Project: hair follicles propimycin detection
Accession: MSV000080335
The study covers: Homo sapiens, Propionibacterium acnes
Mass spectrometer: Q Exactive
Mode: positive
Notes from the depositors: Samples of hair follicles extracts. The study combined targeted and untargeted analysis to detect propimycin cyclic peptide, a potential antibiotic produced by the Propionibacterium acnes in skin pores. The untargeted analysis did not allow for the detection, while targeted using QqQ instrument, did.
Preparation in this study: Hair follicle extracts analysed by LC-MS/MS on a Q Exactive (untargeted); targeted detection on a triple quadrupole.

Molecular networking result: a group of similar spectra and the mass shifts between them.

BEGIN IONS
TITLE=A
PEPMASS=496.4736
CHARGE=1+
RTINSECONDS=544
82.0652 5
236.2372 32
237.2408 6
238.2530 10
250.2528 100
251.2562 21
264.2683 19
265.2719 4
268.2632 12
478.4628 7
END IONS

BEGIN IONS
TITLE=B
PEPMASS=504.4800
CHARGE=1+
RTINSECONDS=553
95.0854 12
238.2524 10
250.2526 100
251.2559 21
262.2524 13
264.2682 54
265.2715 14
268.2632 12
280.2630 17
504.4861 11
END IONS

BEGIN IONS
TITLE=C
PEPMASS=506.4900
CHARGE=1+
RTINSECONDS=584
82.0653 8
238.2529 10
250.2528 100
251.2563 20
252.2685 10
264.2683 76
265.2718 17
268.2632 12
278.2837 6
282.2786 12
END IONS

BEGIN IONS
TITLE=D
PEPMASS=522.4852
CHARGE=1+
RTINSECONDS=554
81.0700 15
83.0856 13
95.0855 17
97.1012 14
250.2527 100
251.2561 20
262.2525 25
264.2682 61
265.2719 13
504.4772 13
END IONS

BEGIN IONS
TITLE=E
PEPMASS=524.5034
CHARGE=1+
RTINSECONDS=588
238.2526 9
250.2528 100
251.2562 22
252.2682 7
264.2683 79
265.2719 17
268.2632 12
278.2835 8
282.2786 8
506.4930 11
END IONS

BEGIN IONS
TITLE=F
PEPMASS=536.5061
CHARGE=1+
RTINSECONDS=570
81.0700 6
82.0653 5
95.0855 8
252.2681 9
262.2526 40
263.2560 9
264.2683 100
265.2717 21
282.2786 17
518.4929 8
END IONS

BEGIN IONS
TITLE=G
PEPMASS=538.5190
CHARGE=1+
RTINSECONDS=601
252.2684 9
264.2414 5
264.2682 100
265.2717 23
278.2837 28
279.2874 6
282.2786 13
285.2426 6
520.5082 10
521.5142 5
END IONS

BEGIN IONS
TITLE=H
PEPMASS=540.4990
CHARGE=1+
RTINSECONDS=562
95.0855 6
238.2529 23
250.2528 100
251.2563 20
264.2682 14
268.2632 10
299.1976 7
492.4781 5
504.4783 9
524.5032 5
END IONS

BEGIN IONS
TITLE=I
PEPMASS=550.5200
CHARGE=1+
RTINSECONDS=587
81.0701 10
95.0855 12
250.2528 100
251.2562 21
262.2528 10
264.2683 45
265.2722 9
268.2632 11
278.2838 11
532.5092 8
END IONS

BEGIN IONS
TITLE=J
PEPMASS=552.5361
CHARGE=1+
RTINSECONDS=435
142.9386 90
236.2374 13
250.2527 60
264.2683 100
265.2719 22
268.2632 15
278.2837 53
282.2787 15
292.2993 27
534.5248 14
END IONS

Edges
I vs E: delta m/z 26.0166, +C2H2
I vs B: delta m/z 46.0400, +C2H6O
E vs C: delta m/z 18.0134, +H2O
G vs E: delta m/z 14.0156, +CH2
F vs E: delta m/z 12.0027, +C
E vs A: delta m/z 28.0298, +C2H4
H vs E: delta m/z 15.9956, +O
E vs D: delta m/z 2.0182, +H2
J vs E: delta m/z 28.0327, +C2H4

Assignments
I: Level 3: Cer 35:2;O2 | C35H67NO3 | [M+H]+.
E: Fragment formulas: 506.4930 C33H64NO2+, 268.2632 C17H34NO+, 264.2683 C18H34N+, 250.2528 C17H32N+. Cer 33:1;O2, C33H65NO3, [M+H]+; ceramide by its class-specific fragments.
B: [M+H-H2O]+ of Cer 33:2;O2, C33H63NO3 (rule-based lipid annotation).
C: Fragment formulas: 282.2786 C18H36NO+, 264.2683 C18H34N+, 250.2528 C17H32N+. Lipid: Cer 33:1;O2 (C33H65NO3, [M+H-H2O]+). Only the total of carbons and double bonds is known.
G: Peaks explained: 520.5082 C34H66NO2+, 282.2786 C18H36NO+, 278.2837 C19H36N+, 264.2682 C18H34N+. Lipid: Cer 18:1;O2/16:0 (C34H67NO3, [M+H]+).
F: Peaks explained: 282.2786 C18H36NO+, 264.2683 C18H34N+, 262.2526 C18H32N+, 252.2681 C17H34N+. Level 3: Cer 34:2;O2 | C34H65NO3 | [M+H]+.
A: Ion C31H62NO3+, likely [M+H]+ of C31H61NO3; structure open. Likely class: Sphingolipids.
H: Ion formula C33H66NO4+; adduct and structure open.
D: Lipid: Cer 33:2;O2 (C33H63NO3, [M+H]+).
J: Fragments are those of a ceramide. Mass fits Cer 35:1;O2, C35H69NO3, as [M+H]+.
